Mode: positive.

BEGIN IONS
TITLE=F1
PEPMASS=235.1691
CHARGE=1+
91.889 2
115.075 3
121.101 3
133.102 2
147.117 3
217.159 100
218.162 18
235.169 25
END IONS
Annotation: Composition C15H23O2+; not identified further. Retention time: 4.1 min.
Assigned peaks: 217.159 C15H21O+; 235.169 C15H23O2+ (precursor)

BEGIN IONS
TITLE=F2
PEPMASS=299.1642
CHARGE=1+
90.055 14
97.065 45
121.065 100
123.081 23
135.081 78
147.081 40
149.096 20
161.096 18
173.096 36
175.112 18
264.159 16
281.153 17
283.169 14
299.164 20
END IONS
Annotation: C19H23O3+; most likely C19H22O3 as [M+H]+. No structure assigned. Retention time: 3.9 min.
Assigned peaks: 97.065 C6H9O+; 121.065 C8H9O+; 123.081 C8H11O+; 135.081 C9H11O+; 147.081 C10H11O+; 149.096 C10H13O+; 161.096 C11H13O+; 173.096 C12H13O+; 175.112 C12H15O+; 281.153 C19H21O2+; 299.164 C19H23O3+ (precursor)
Chance of each structure for C19H22O3 [M+H]+: 0.10 androsta-1,4-diene-3,11,17-trione, CC12C=CC(=O)C=C1CCC1C2C(=O)CC2(C)C(=O)CCC12; 0.90 other

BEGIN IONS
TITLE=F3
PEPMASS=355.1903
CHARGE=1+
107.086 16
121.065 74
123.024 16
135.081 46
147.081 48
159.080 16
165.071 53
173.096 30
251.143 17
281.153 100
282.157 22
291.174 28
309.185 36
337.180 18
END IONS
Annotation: Composition C22H27O4+; not identified further. Likely class: Steroids and steroid derivatives. Retention time: 3.8 min.
Assigned peaks: 107.086 C8H11+; 121.065 C8H9O+; 135.081 C9H11O+; 147.081 C10H11O+; 159.080 C11H11O+; 173.096 C12H13O+; 251.143 C18H19O+; 281.153 C19H21O2+; 291.174 C21H23O+; 309.185 C21H25O2+; 337.180 C22H25O3+

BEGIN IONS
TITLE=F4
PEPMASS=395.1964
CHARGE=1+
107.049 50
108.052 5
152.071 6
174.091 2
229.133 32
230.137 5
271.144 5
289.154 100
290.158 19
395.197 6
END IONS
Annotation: C23H27N2O4+; most likely C23H26N2O4 as [M+H]+. No structure assigned. Retention time: 4.1 min.
Assigned peaks: 107.049 C7H7O+; 152.071 C8H10NO2+; 229.133 C14H17N2O+; 271.144 C16H19N2O2+; 289.154 C16H21N2O3+; 395.197 C23H27N2O4+ (precursor)

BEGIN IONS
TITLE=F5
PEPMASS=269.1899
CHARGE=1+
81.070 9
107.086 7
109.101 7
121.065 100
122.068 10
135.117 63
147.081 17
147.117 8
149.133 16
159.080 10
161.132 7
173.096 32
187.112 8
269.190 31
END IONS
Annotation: Composition C19H25O+; not identified further. Likely class: Steroids and steroid derivatives. Retention time: 4.0 min.
Assigned peaks: 81.070 C6H9+; 107.086 C8H11+; 109.101 C8H13+; 121.065 C8H9O+; 135.117 C10H15+; 147.081 C10H11O+; 147.117 C11H15+; 149.133 C11H17+; 159.080 C11H11O+; 161.132 C12H17+; 173.096 C12H13O+; 187.112 C13H15O+; 269.190 C19H25O+ (precursor)

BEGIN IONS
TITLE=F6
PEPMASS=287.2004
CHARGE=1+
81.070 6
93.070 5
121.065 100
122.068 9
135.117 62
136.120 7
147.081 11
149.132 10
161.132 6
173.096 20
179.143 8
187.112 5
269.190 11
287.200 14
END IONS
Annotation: C19H27O2+; most likely C19H26O2 as [M+H]+. No structure assigned. Retention time: 4.0 min.
Assigned peaks: 81.070 C6H9+; 93.070 C7H9+; 121.065 C8H9O+; 135.117 C10H15+; 147.081 C10H11O+; 149.132 C11H17+; 161.132 C12H17+; 173.096 C12H13O+; 179.143 C12H19O+; 187.112 C13H15O+; 269.190 C19H25O+; 287.200 C19H27O2+ (precursor)
Chance of each structure for C19H26O2 [M+H]+: 0.12 Boldenone, CC12C=CC(=O)C=C1CCC1C2CCC2(C)C(O)CCC12; 0.06 CC12CCCC1C1CCC3=CC(=O)C=CC3(CO)C1CC2; 0.04 CC12CCC3C(CCC4=CC(=O)C=CC43C)C1CC(O)C2; 0.04 CC12C=CC(=O)C=C1CCC1C3CCCC3(CO)CCC12; 0.74 other

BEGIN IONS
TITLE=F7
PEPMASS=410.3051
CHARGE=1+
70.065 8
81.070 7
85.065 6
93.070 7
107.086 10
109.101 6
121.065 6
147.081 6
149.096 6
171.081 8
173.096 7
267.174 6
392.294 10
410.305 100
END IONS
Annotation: Composition C27H40NO2+; not identified further. Retention time: 3.8 min.
Assigned peaks: 70.065 C4H8N+; 81.070 C6H9+; 85.065 C5H9O+; 93.070 C7H9+; 107.086 C8H11+; 109.101 C8H13+; 121.065 C8H9O+; 147.081 C10H11O+; 149.096 C10H13O+; 171.081 C12H11O+; 173.096 C12H13O+; 267.174 C19H23O+; 392.294 C27H38NO+; 410.305 C27H40NO2+ (precursor)

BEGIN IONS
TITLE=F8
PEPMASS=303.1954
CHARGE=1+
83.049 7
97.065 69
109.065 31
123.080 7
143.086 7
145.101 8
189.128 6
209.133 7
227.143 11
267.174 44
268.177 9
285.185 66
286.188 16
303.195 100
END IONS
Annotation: C19H27O3+; most likely C19H26O3 as [M+H]+. No structure assigned. Retention time: 3.6 min.
Assigned peaks: 83.049 C5H7O+; 97.065 C6H9O+; 109.065 C7H9O+; 123.080 C8H11O+; 143.086 C11H11+; 145.101 C11H13+; 189.128 C13H17O+; 209.133 C16H17+; 227.143 C16H19O+; 267.174 C19H23O+; 285.185 C19H25O2+; 303.195 C19H27O3+ (precursor)
Chance of each structure for C19H26O3 [M+H]+: 0.32 4-Androsten-11beta-ol-3,17-dione, CC12CC(O)C3C(CCC4=CC(=O)CCC43C)C1CCC2=O; 0.15 9alpha-hydroxy-androst-4-ene-3,17-dione, CC12CCC3(O)C(CCC4=CC(=O)CCC43C)C1CCC2=O; 0.13 12beta-hydroxyandrost-4-ene-3,17-dione, CC12CCC(=O)C=C1CCC1C2CC(O)C2(C)C(=O)CCC12; 0.10 CC12CCC3C4(C)CCC(=O)C=C4CCC3(O)C1CCC2=O; 0.30 other

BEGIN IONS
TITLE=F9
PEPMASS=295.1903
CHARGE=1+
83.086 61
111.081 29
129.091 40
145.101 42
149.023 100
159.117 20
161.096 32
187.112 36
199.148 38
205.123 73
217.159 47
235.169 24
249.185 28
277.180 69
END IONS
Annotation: C17H27O4+; most likely C17H26O4 as [M+H]+. No structure assigned. Retention time: 3.7 min.
Assigned peaks: 83.086 C6H11+; 111.081 C7H11O+; 129.091 C7H13O2+; 145.101 C11H13+; 149.023 C8H5O3+; 159.117 C12H15+; 161.096 C11H13O+; 199.148 C15H19+; 205.123 C13H17O2+; 217.159 C15H21O+; 235.169 C15H23O2+; 249.185 C16H25O2+; 277.180 C17H25O3+
Chance of each structure for C17H26O4 [M+H]+: 0.33 CC(=O)C(C)C1CCC2C(CCC(=O)O)C(=O)CCC12C; 0.67 other

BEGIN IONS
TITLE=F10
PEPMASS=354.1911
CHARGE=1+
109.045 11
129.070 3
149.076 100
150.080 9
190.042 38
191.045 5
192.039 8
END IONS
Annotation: Unknown. Retention time: 3.6 min.

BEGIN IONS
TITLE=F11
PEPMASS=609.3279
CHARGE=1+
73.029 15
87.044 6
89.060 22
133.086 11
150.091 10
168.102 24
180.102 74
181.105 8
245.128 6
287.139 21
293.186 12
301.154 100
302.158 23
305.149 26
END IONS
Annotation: Composition C33H45N4O7+; not identified further. Likely class: Tetrapyrroles and derivatives. Retention time: 4.0 min.
Assigned peaks: 73.029 C3H5O2+; 87.044 C4H7O2+; 150.091 C9H12NO+; 168.102 C9H14NO2+; 180.102 C10H14NO2+; 245.128 C14H17N2O2+; 287.139 C16H19N2O3+; 293.186 C16H25N2O3+; 301.154 C17H21N2O3+; 305.149 C16H21N2O4+

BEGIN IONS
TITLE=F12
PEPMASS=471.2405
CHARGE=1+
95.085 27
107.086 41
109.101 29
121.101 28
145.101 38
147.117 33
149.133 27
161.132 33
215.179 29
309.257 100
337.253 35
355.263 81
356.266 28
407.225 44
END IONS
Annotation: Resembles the [M+H]+ spectrum of 12-Ketolithocholic acid (CC(CCC(=O)O)C1CCC2C3CCC4CC(O)CCC4(C)C3CC(=O)C12C, m/z 391.2843); the precursor differs by +O3S. Formula C24H38O7S, [M+H]+. Treat the relationship as a lead only. Retention time: 4.0 min.
Assigned peaks: 95.085 C7H11+; 107.086 C8H11+; 109.101 C8H13+; 121.101 C9H13+; 145.101 C11H13+; 147.117 C11H15+; 149.133 C11H17+; 161.132 C12H17+; 215.179 C16H23+; 309.257 C23H33+; 407.225 C23H35O4S+

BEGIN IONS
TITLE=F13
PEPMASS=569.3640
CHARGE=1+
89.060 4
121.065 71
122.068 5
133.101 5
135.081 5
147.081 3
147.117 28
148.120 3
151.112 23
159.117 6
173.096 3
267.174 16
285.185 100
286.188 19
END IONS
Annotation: Composition C38H49O4+; not identified further. Likely class: Steroids and steroid derivatives. Retention time: 4.2 min.
Assigned peaks: 121.065 C8H9O+; 133.101 C10H13+; 135.081 C9H11O+; 147.117 C11H15+; 151.112 C10H15O+; 159.117 C12H15+; 267.174 C19H23O+; 285.185 C19H25O2+

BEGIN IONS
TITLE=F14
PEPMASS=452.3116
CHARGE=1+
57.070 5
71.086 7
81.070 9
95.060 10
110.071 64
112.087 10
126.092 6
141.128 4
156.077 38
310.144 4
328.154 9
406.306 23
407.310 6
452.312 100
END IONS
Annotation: C24H42N3O5+; most likely C24H41N3O5 as [M+H]+. No structure assigned. Retention time: 3.7 min.
Assigned peaks: 57.070 C4H9+; 71.086 C5H11+; 81.070 C6H9+; 95.060 C5H7N2+; 110.071 C5H8N3+; 112.087 C5H10N3+; 126.092 C7H12NO+; 141.128 C9H17O+; 156.077 C6H10N3O2+; 406.306 C23H40N3O3+; 452.312 C24H42N3O5+ (precursor)
Chance of each structure for C24H41N3O5 [M+H]+: 0.08 O=C(CCCCCCCC1OC1CCCCCCCCO)NC(Cc1cnc[nH]1)C(=O)O (in silico); 0.08 O=C(O)CCCCCCCCCCCCCCCCC(=O)NC(Cc1cnc[nH]1)C(=O)O (in silico); 0.84 other

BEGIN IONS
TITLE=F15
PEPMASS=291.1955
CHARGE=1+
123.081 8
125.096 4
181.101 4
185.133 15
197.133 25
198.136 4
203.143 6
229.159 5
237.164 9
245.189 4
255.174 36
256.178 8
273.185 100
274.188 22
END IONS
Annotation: Level 3: related to the [M+H]+ ion of 14 alpha-hydroxytestosterone, CC12CCC(=O)C=C1CCC1C2CCC2(C)C(O)CCC12O, with -CH2 (-14.0157 Da). Formula C18H26O3, [M+H]+. The scaffold is a hypothesis. Retention time: 3.9 min.
Assigned peaks: 123.081 C8H11O+; 197.133 C15H17+; 229.159 C16H21O+; 237.164 C18H21+; 255.174 C18H23O+; 273.185 C18H25O2+

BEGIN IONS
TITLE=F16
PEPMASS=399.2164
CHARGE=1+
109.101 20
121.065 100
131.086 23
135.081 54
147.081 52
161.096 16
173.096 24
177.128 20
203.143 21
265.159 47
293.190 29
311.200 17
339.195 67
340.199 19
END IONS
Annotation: Composition C24H31O5+; not identified further. Likely class: Steroids and steroid derivatives. Retention time: 3.9 min.
Assigned peaks: 109.101 C8H13+; 121.065 C8H9O+; 131.086 C10H11+; 135.081 C9H11O+; 147.081 C10H11O+; 161.096 C11H13O+; 173.096 C12H13O+; 177.128 C12H17O+; 203.143 C14H19O+; 265.159 C19H21O+; 293.190 C21H25O+; 311.200 C21H27O2+; 339.195 C22H27O3+

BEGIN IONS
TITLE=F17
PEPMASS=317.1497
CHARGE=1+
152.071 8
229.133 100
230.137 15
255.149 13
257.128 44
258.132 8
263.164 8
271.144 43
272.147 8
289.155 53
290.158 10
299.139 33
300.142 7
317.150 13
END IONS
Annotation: C17H21N2O4+; most likely C17H20N2O4 as [M+H]+. No structure assigned. Likely class: Tetrapyrroles and derivatives. Retention time: 3.8 min.
Assigned peaks: 152.071 C8H10NO2+; 229.133 C14H17N2O+; 255.149 C16H19N2O+; 257.128 C15H17N2O2+; 271.144 C16H19N2O2+; 289.155 C16H21N2O3+; 299.139 C17H19N2O3+; 317.150 C17H21N2O4+ (precursor)
Chance of each structure for C17H20N2O4 [M+H]+: 0.11 CCC1=C(C)C(=O)NC1=Cc1[nH]c(C=O)c(CCC(=O)O)c1C (in silico); 0.05 CCC1=C(C)C(=Cc2[nH]c(C=O)c(CCC(=O)O)c2C)NC1=O (in silico); 0.84 other

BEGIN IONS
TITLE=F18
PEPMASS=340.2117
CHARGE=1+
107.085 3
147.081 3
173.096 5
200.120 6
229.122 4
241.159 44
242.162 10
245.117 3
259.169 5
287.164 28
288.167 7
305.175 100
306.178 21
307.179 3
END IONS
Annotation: C18H30NO5+; most likely C18H26O5 as [M+NH4]+. No structure assigned. Retention time: 3.8 min.
Assigned peaks: 173.096 C12H13O+; 241.159 C17H21O+; 259.169 C17H23O2+; 287.164 C18H23O3+; 305.175 C18H25O4+

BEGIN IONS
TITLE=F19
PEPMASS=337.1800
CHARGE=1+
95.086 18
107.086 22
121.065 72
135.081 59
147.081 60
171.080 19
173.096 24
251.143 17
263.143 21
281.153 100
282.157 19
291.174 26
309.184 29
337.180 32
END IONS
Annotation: Ion formula probably C22H25O3+. Retention time: 3.8 min.
Assigned peaks: 95.086 C7H11+; 107.086 C8H11+; 121.065 C8H9O+; 135.081 C9H11O+; 147.081 C10H11O+; 171.080 C12H11O+; 173.096 C12H13O+; 251.143 C18H19O+; 263.143 C19H19O+; 281.153 C19H21O2+; 291.174 C21H23O+; 309.184 C21H25O2+; 337.180 C22H25O3+ (precursor)

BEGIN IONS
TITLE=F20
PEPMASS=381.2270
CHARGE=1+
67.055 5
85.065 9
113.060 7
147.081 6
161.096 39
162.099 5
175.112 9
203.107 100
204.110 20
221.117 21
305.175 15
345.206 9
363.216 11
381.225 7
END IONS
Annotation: Ion formula probably C21H33O6+. Retention time: 3.9 min.
Assigned peaks: 67.055 C5H7+; 85.065 C5H9O+; 113.060 C6H9O2+; 147.081 C10H11O+; 161.096 C11H13O+; 175.112 C12H15O+; 203.107 C13H15O2+; 221.117 C13H17O3+; 305.175 C18H25O4+; 345.206 C21H29O4+; 363.216 C21H31O5+; 381.225 C21H33O6+ (precursor)

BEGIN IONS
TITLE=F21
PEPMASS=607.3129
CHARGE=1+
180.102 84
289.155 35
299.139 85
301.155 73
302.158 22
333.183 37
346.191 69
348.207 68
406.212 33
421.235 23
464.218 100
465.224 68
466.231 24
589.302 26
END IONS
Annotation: C33H43N4O7+; most likely C33H42N4O7 as [M+H]+. No structure assigned. Likely class: Tetrapyrroles and derivatives. Retention time: 3.8 min.
Assigned peaks: 180.102 C10H14NO2+; 289.155 C16H21N2O3+; 299.139 C17H19N2O3+; 301.155 C17H21N2O3+; 333.183 C21H23N3O+•; 346.191 C22H24N3O+; 348.207 C22H26N3O+; 406.212 C24H28N3O3+; 421.235 C25H31N3O3+•; 464.218 C26H30N3O5+; 589.302 C33H41N4O6+

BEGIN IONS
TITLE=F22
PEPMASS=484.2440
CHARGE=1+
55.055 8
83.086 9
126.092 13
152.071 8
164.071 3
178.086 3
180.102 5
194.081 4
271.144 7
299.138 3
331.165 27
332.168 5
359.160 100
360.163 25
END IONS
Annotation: Composition C26H34N3O6+; not identified further. Likely class: Tetrapyrroles and derivatives. Retention time: 3.6 min.
Assigned peaks: 55.055 C4H7+; 83.086 C6H11+; 126.092 C7H12NO+; 152.071 C8H10NO2+; 180.102 C10H14NO2+; 271.144 C16H19N2O2+; 331.165 C18H23N2O4+; 359.160 C19H23N2O5+

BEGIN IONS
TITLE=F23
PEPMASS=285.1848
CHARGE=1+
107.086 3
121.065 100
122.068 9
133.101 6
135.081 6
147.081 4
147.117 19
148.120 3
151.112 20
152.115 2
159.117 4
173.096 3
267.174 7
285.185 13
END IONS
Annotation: Androsta-1,4-Dien-3,17-Dione, C19H24O2, [M+H]+, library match (level 2). SMILES C1CC2=CC(=O)C=CC2(C)C2CCC3(C)C(=O)CCC3C12. (Lipids and lipid-like molecules / Steroids and steroid derivatives). Retention time: 4.1 min.
Assigned peaks: 107.086 C8H11+; 121.065 C8H9O+; 133.101 C10H13+; 135.081 C9H11O+; 147.081 C10H11O+; 147.117 C11H15+; 151.112 C10H15O+; 159.117 C12H15+; 173.096 C12H13O+; 267.174 C19H23O+; 285.185 C19H25O2+ (precursor)

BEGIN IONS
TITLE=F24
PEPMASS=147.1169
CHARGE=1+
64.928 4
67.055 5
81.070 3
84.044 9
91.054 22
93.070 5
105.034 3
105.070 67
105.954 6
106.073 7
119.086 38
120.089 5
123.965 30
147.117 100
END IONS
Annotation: Composition C11H15+; not identified further. Retention time: 4.2 min.
Assigned peaks: 67.055 C5H7+; 81.070 C6H9+; 91.054 C7H7+; 93.070 C7H9+; 105.070 C8H9+; 119.086 C9H11+; 147.117 C11H15+ (precursor)

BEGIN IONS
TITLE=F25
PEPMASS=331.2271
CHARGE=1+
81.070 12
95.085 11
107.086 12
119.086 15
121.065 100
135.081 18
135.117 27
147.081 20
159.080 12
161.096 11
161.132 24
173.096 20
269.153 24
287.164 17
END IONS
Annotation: C21H31O3+; most likely C21H30O3 as [M+H]+. No structure assigned. Likely class: Steroids and steroid derivatives. Retention time: 3.8 min.
Assigned peaks: 81.070 C6H9+; 95.085 C7H11+; 107.086 C8H11+; 119.086 C9H11+; 121.065 C8H9O+; 135.081 C9H11O+; 135.117 C10H15+; 147.081 C10H11O+; 159.080 C11H11O+; 161.096 C11H13O+; 161.132 C12H17+; 173.096 C12H13O+; 269.153 C18H21O2+; 287.164 C18H23O3+
Chance of each structure for C21H30O3 [M+H]+: 0.05 CC(O)(O)C1CCC2C3CC=C4CC(=O)C=CC4(C)C3CCC21C; 0.03 CC(O)C1(O)CCC2C3CCC4=CC(=O)C=CC4(C)C3CCC21C (in silico); 0.03 COc1ccc2c(c1)CCC1C2CCC2(C)C1CCC2(O)C(C)O; 0.89 other

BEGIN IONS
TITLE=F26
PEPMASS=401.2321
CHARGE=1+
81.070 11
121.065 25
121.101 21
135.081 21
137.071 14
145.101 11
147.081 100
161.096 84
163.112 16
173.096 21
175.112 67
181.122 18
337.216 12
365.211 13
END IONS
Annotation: Composition C24H33O5+; not identified further. Likely class: Steroids and steroid derivatives. Retention time: 3.6 min.
Assigned peaks: 81.070 C6H9+; 121.065 C8H9O+; 121.101 C9H13+; 135.081 C9H11O+; 145.101 C11H13+; 147.081 C10H11O+; 161.096 C11H13O+; 163.112 C11H15O+; 173.096 C12H13O+; 175.112 C12H15O+; 181.122 C11H17O2+; 337.216 C23H29O2+; 365.211 C24H29O3+

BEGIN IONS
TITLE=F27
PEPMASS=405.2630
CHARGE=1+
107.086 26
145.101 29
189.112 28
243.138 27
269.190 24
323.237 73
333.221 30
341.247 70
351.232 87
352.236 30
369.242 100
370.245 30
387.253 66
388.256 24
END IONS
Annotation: Composition C24H37O5+; not identified further. Likely class: Steroids and steroid derivatives. Retention time: 4.0 min.
Assigned peaks: 107.086 C8H11+; 145.101 C11H13+; 189.112 C9H17O4+; 243.138 C16H19O2+; 269.190 C19H25O+; 323.237 C23H31O+; 333.221 C24H29O+; 341.247 C23H33O2+; 351.232 C24H31O2+; 369.242 C24H33O3+; 387.253 C24H35O4+

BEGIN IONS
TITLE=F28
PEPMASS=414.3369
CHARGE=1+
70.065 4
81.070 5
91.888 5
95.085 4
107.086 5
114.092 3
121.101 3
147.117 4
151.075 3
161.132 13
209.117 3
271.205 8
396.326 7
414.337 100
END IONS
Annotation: Ion formula probably C27H44NO2+. Retention time: 4.2 min.
Assigned peaks: 70.065 C4H8N+; 81.070 C6H9+; 95.085 C7H11+; 107.086 C8H11+; 114.092 C6H12NO+; 121.101 C9H13+; 147.117 C11H15+; 151.075 C9H11O2+; 161.132 C12H17+; 271.205 C19H27O+; 396.326 C27H42NO+; 414.337 C27H44NO2+ (precursor)

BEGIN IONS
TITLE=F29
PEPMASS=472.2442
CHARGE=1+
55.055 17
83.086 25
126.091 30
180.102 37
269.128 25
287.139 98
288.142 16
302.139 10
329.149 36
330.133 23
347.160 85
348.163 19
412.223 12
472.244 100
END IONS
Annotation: C25H34N3O6+; most likely C25H33N3O6 as [M+H]+. No structure assigned. Likely class: Tetrapyrroles and derivatives. Retention time: 3.6 min.
Assigned peaks: 55.055 C4H7+; 83.086 C6H11+; 126.091 C7H12NO+; 180.102 C10H14NO2+; 269.128 C16H17N2O2+; 287.139 C16H19N2O3+; 302.139 C17H20NO4+; 329.149 C18H21N2O4+; 330.133 C18H20NO5+; 347.160 C18H23N2O5+; 412.223 C23H30N3O4+; 472.244 C25H34N3O6+ (precursor)

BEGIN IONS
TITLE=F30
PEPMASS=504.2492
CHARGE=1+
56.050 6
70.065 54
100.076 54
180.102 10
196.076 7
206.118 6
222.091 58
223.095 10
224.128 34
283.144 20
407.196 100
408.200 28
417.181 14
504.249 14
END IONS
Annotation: C29H34N3O5+; most likely C29H33N3O5 as [M+H]+. No structure assigned. Retention time: 3.9 min.
Assigned peaks: 56.050 C3H6N+; 70.065 C4H8N+; 100.076 C5H10NO+; 180.102 C10H14NO2+; 196.076 C13H10NO+; 206.118 C12H16NO2+; 222.091 C15H12NO+; 224.128 C12H18NO3+; 283.144 C17H19N2O2+; 407.196 C24H27N2O4+; 417.181 C25H25N2O4+; 504.249 C29H34N3O5+ (precursor)
Chance of each structure for C29H33N3O5 [M+H]+: 0.09 COc1ccccc1OCCNCC(COc1cccc2[nH]c3ccccc3c12)OC(=O)C1CCCN1 (in silico); 0.08 COc1ccccc1OCCN(CC(O)COc1cccc2[nH]c3ccccc3c12)C(=O)C1CCCN1 (in silico); 0.83 other

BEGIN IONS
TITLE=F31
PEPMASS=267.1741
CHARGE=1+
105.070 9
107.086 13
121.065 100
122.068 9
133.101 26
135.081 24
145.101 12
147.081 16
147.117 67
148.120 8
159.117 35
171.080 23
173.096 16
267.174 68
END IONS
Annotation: Composition C19H23O+; not identified further. Likely class: Steroids and steroid derivatives. Retention time: 4.2 min.
Assigned peaks: 105.070 C8H9+; 107.086 C8H11+; 121.065 C8H9O+; 133.101 C10H13+; 135.081 C9H11O+; 145.101 C11H13+; 147.081 C10H11O+; 147.117 C11H15+; 159.117 C12H15+; 171.080 C12H11O+; 173.096 C12H13O+; 267.174 C19H23O+ (precursor)

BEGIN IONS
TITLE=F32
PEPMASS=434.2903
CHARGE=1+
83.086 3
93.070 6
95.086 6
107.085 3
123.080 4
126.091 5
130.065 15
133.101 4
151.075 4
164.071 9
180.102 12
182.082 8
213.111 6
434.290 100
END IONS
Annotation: Ion formula probably C25H40NO5+. Retention time: 3.6 min.
Assigned peaks: 83.086 C6H11+; 93.070 C7H9+; 95.086 C7H11+; 107.085 C8H11+; 123.080 C8H11O+; 126.091 C7H12NO+; 130.065 C9H8N+; 133.101 C10H13+; 151.075 C9H11O2+; 164.071 C9H10NO2+; 180.102 C10H14NO2+; 182.082 C9H12NO3+; 213.111 C11H17O4+; 434.290 C25H40NO5+ (precursor)

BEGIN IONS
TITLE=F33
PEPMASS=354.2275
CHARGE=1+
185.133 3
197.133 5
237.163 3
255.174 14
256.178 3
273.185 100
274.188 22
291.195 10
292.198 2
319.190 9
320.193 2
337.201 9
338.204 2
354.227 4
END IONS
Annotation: C19H32NO5+; most likely C19H28O5 as [M+NH4]+. No structure assigned. Retention time: 3.9 min.
Assigned peaks: 255.174 C18H23O+; 273.185 C18H25O2+; 291.195 C18H27O3+; 319.190 C19H27O4+; 337.201 C19H29O5+; 354.227 C19H32NO5+ (precursor)

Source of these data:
Source: Homo sapiens
Instrument: Q Exactive
Sample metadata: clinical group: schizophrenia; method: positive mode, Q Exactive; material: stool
Project: Schizophrenia and aging study
